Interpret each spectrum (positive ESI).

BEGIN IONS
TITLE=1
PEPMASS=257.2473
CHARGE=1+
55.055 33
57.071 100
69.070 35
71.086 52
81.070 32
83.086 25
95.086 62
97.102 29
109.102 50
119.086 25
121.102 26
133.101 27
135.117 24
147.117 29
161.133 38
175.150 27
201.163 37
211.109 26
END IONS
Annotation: Likely formula C16H32O2 ([M+H]+, ion C16H33O2+). (p = 1.00). Eluted at 0.4 min.
Ranked candidates for C16H32O2 [M+H]+: Palmitic acid, CCCCCCCCCCCCCCCC(=O)O 30%; none of these 70%
Fragment ions: 109.102 C8H13+; 97.102 C7H13+; 95.086 C7H11+; 83.086 C6H11+; 81.070 C6H9+; 71.086 C5H11+; 69.070 C5H9+; 57.071 C4H9+; 55.055 C4H7+

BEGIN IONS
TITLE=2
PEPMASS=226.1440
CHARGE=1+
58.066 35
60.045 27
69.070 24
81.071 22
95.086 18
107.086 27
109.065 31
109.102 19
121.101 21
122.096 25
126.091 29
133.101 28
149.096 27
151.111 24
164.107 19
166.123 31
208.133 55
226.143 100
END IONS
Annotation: The ion is C12H20NO3+. (p = 0.91). Eluted at 0.5 min.
Fragment ions: 226.143 C12H20NO3+ precursor; 208.133 C12H18NO2+ loss of H2O; 166.123 C10H16NO+ loss of C2H4O2; 164.107 C10H14NO+ loss of C2H6O2; 151.111 C10H15O+ loss of C2H5NO2; 149.096 C10H13O+ loss of C2H7NO2; 126.091 C7H12NO+; 122.096 C8H12N+; 109.102 C8H13+; 109.065 C7H9O+; 107.086 C8H11+; 95.086 C7H11+; 81.071 C6H9+; 69.070 C5H9+; 60.045 C2H6NO+; 58.066 C3H8N+

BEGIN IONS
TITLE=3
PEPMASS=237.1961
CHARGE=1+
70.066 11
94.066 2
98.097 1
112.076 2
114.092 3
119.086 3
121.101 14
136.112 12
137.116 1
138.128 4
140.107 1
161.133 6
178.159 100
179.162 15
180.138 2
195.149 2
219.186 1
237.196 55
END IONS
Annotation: The ion is C14H25N2O+. (p = 0.96). Eluted at 0.6 min.
Fragment ions: 237.196 C14H25N2O+ precursor; 178.159 C12H20N+ loss of C2H5NO; 138.128 C9H16N+ loss of C5H9NO; 136.112 C9H14N+; 70.066 C4H8N+

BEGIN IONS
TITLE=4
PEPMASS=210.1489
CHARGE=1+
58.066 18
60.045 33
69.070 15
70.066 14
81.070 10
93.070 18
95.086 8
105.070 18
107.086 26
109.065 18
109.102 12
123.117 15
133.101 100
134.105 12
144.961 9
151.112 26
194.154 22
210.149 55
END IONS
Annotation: The ion is C12H20NO2+. (p = 1.00). Eluted at 0.6 min.
Fragment ions: 210.149 C12H20NO2+ precursor; 151.112 C10H15O+ loss of C2H5NO; 109.102 C8H13+; 109.065 C7H9O+; 107.086 C8H11+; 105.070 C8H9+; 95.086 C7H11+; 93.070 C7H9+; 81.070 C6H9+; 70.066 C4H8N+; 69.070 C5H9+; 60.045 C2H6NO+; 58.066 C3H8N+

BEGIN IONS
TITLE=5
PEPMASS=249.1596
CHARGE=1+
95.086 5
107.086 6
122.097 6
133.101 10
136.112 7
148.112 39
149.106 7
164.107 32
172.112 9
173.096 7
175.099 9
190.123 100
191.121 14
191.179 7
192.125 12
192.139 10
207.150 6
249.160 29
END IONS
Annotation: The ion is C14H21N2O2+. Another ion of the same compound would help confirm this. (p = 0.97). Eluted at 0.7 min.
Fragment ions: 249.160 C14H21N2O2+ precursor; 207.150 C12H19N2O+ loss of C2H2O; 192.139 C12H18NO+ loss of C2H3NO; 190.123 C12H16NO+ loss of C2H5NO; 173.096 C12H13O+ loss of C2H8N2O; 172.112 C12H14N+ loss of C2H7NO2; 164.107 C10H14NO+ loss of C4H7NO; 148.112 C10H14N+; 136.112 C9H14N+; 122.097 C8H12N+; 107.086 C8H11+; 95.086 C7H11+

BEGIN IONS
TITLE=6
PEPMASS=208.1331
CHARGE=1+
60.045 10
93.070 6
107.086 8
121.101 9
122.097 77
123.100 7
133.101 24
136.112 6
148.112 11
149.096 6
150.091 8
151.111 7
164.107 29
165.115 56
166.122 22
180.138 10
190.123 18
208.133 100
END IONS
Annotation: The ion is C12H18NO2+. (p = 0.99). Eluted at 0.7 min.
Fragment ions: 208.133 C12H18NO2+ precursor; 190.123 C12H16NO+ loss of H2O; 180.138 C11H18NO+ loss of CO; 166.122 C10H16NO+ loss of C2H2O; 165.115 C10H15NO+•; 164.107 C10H14NO+ loss of C2H4O; 151.111 C10H15O+ loss of C2H3NO; 150.091 C9H12NO+ loss of C3H6O; 149.096 C10H13O+ loss of C2H5NO; 148.112 C10H14N+ loss of C2H4O2; 136.112 C9H14N+ loss of C3H4O2; 122.097 C8H12N+ loss of C4H6O2; 107.086 C8H11+; 93.070 C7H9+; 60.045 C2H6NO+

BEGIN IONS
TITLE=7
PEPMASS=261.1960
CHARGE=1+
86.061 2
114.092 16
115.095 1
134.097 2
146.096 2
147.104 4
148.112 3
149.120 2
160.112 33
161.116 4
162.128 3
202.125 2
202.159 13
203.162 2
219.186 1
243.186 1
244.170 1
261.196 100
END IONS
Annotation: Likely formula C16H24N2O ([M+H]+, ion C16H25N2O+). (p = 0.96). Eluted at 0.8 min.
Ranked candidates for C16H24N2O [M+H]+: CC(=O)NC(C)CCc1ccc2c(c1)CCCN2C (in silico) 8%; CC1CC2CC3=C(CCC(=O)N3)C3(C1)NCCCC23 4%; none of these 88%
Fragment ions: 261.196 C16H25N2O+ precursor; 202.159 C14H20N+ loss of C2H5NO; 162.128 C11H16N+ loss of C5H9NO; 160.112 C11H14N+; 148.112 C10H14N+; 147.104 C10H13N+•; 146.096 C10H12N+; 134.097 C9H12N+; 114.092 C6H12NO+; 86.061 C4H8NO+

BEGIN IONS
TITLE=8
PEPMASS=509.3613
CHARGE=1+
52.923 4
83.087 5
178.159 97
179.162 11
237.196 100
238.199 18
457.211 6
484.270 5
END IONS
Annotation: Unassigned. Eluted at 0.8 min.

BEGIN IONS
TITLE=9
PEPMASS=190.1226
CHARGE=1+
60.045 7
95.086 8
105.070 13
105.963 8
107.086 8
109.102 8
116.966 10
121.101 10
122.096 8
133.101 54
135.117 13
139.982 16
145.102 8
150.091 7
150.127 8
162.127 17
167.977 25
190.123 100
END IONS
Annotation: The ion is C12H16NO+. (p = 0.95). Eluted at 0.9 min.
Fragment ions: 190.123 C12H16NO+ precursor; 162.127 C11H16N+ loss of CO; 150.091 C9H12NO+ loss of C3H4; 122.096 C8H12N+ loss of C4H4O; 109.102 C8H13+ loss of C4H3NO; 107.086 C8H11+ loss of C4H5NO; 105.070 C8H9+ loss of C4H7NO; 95.086 C7H11+ loss of C5H5NO; 60.045 C2H6NO+

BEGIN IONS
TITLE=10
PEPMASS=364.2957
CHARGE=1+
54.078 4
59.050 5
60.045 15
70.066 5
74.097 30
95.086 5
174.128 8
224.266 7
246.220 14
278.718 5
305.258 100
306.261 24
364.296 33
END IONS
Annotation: No annotation. Eluted at 0.9 min.

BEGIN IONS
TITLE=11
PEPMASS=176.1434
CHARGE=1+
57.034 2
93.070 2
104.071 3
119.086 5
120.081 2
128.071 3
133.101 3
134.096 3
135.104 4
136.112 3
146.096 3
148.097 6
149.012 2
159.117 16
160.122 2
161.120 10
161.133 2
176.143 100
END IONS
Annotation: The ion is C12H18N+. (p = 0.99). Eluted at 1.0 min.
Fragment ions: 176.143 C12H18N+ precursor; 146.096 C10H12N+ loss of C2H6; 136.112 C9H14N+ loss of C3H4; 135.104 C9H13N+•; 134.096 C9H12N+ loss of C3H6; 120.081 C8H10N+ loss of C4H8; 119.086 C9H11+ loss of C3H7N; 93.070 C7H9+ loss of C5H9N

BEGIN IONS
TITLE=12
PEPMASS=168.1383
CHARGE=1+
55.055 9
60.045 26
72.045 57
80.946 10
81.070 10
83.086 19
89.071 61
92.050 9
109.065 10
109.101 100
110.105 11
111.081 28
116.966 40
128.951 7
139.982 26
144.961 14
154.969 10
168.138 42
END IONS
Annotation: The ion is C10H18NO+. (p = 0.97). Eluted at 1.0 min.
Fragment ions: 168.138 C10H18NO+ precursor; 111.081 C7H11O+ loss of C3H7N; 109.101 C8H13+ loss of C2H5NO; 109.065 C7H9O+ loss of C3H9N; 92.050 C6H6N+ loss of C4H12O; 83.086 C6H11+ loss of C4H7NO; 81.070 C6H9+ loss of C4H9NO; 72.045 C3H6NO+ loss of C7H12; 60.045 C2H6NO+; 55.055 C4H7+

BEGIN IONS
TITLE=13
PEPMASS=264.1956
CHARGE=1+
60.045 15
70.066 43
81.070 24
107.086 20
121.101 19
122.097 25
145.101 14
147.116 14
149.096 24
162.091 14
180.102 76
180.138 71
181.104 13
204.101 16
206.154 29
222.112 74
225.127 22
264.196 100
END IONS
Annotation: The ion is C16H26NO2+. (p = 0.99). Eluted at 1.1 min.
Fragment ions: 264.196 C16H26NO2+ precursor; 206.154 C13H20NO+ loss of C3H6O; 180.138 C11H18NO+ loss of C5H8O; 180.102 C10H14NO2+ loss of C6H12; 162.091 C10H12NO+; 149.096 C10H13O+; 122.097 C8H12N+; 107.086 C8H11+; 81.070 C6H9+; 70.066 C4H8N+; 60.045 C2H6NO+

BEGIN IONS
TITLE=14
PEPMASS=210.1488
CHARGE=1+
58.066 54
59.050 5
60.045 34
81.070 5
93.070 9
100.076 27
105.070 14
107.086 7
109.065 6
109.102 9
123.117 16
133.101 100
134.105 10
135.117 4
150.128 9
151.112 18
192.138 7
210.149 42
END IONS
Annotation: The ion is C12H20NO2+. (p = 0.99). Eluted at 1.1 min.
Fragment ions: 210.149 C12H20NO2+ precursor; 192.138 C12H18NO+ loss of H2O; 151.112 C10H15O+ loss of C2H5NO; 150.128 C10H16N+ loss of C2H4O2; 109.102 C8H13+; 109.065 C7H9O+; 107.086 C8H11+; 105.070 C8H9+; 100.076 C5H10NO+; 93.070 C7H9+; 81.070 C6H9+; 60.045 C2H6NO+; 59.050 C3H7O+; 58.066 C3H8N+

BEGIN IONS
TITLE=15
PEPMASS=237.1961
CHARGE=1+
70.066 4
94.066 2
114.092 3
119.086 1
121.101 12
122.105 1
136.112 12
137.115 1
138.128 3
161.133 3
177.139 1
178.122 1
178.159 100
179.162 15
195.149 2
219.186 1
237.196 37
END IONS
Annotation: Likely formula C14H24N2O ([M+H]+, ion C14H25N2O+). (p = 0.87). Eluted at 1.1 min.
Ranked candidates for C14H24N2O [M+H]+: CC(=O)NC1(C)CCC2CC1C(C)=NC2(C)C 11%; none of these 89%
Fragment ions: 237.196 C14H25N2O+ precursor; 178.159 C12H20N+ loss of C2H5NO; 136.112 C9H14N+

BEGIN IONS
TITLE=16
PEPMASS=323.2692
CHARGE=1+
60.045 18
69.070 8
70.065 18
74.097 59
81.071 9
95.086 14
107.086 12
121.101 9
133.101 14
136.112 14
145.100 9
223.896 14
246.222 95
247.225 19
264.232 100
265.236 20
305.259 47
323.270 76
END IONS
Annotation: The ion is C19H35N2O2+. (p = 0.94). Eluted at 1.1 min.
Fragment ions: 323.270 C19H35N2O2+ precursor; 305.259 C19H33N2O+ loss of H2O; 264.232 C17H30NO+ loss of C2H5NO; 246.222 C17H28N+ loss of C2H7NO2; 136.112 C9H14N+; 107.086 C8H11+; 95.086 C7H11+; 81.071 C6H9+; 74.097 C4H12N+; 70.065 C4H8N+; 69.070 C5H9+; 60.045 C2H6NO+

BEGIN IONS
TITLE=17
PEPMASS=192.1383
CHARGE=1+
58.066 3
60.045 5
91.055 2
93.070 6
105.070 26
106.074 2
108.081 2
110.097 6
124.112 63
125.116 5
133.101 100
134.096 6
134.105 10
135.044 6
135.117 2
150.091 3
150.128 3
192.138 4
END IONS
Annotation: The ion is C12H18NO+. (p = 0.97). Eluted at 1.1 min.
Fragment ions: 192.138 C12H18NO+ precursor; 134.096 C9H12N+ loss of C3H6O; 124.112 C8H14N+ loss of C4H4O; 110.097 C7H12N+ loss of C5H6O; 105.070 C8H9+ loss of C4H9NO; 93.070 C7H9+ loss of C5H9NO; 60.045 C2H6NO+

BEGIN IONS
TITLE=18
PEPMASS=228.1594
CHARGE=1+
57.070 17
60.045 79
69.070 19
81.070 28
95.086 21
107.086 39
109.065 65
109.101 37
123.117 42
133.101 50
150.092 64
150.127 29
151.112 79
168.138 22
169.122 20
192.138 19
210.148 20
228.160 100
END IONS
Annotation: The ion is C12H22NO3+. (p = 1.00). Eluted at 1.2 min.
Fragment ions: 228.160 C12H22NO3+ precursor; 210.148 C12H20NO2+ loss of H2O; 192.138 C12H18NO+ loss of 2 H2O; 169.122 C10H17O2+ loss of C2H5NO; 168.138 C10H18NO+ loss of C2H4O2; 151.112 C10H15O+ loss of C2H7NO2; 150.127 C10H16N+ loss of C2H6O3; 150.092 C9H12NO+ loss of C3H10O2; 109.101 C8H13+; 109.065 C7H9O+; 107.086 C8H11+; 95.086 C7H11+; 81.070 C6H9+; 69.070 C5H9+; 60.045 C2H6NO+; 57.070 C4H9+

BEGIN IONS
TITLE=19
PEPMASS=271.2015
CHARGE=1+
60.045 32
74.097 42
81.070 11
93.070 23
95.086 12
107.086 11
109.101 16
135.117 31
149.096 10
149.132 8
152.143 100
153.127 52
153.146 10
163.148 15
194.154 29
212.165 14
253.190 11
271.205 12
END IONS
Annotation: The ion is C14H27N2O3+. Another ion of the same compound would help confirm this. (p = 0.93). Eluted at 1.2 min.
Fragment ions: 212.165 C12H22NO2+ loss of C2H5NO; 194.154 C12H20NO+ loss of C2H7NO2; 163.148 C12H19+; 153.127 C10H17O+; 152.143 C10H18N+; 149.096 C10H13O+; 109.101 C8H13+; 107.086 C8H11+; 95.086 C7H11+; 93.070 C7H9+; 81.070 C6H9+; 74.097 C4H12N+; 60.045 C2H6NO+

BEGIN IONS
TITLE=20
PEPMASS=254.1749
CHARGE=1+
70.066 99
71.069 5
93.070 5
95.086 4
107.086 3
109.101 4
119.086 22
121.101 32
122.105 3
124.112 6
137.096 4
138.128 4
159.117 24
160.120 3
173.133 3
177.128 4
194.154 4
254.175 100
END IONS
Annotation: The ion is C14H24NO3+. (p = 1.00). Eluted at 1.2 min.
Fragment ions: 254.175 C14H24NO3+ precursor; 194.154 C12H20NO+ loss of C2H4O2; 119.086 C9H11+; 109.101 C8H13+; 93.070 C7H9+

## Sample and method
Source given for the study: environmental samples
Acquired on: Q Exactive HF
Preparation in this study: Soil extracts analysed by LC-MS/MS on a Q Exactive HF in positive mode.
Setting: forest
Material: forest soil
Method: positive mode LC-MS/MS, Q Exactive HF
Project: Tuebingen Forest Soil Meta-Metabolome
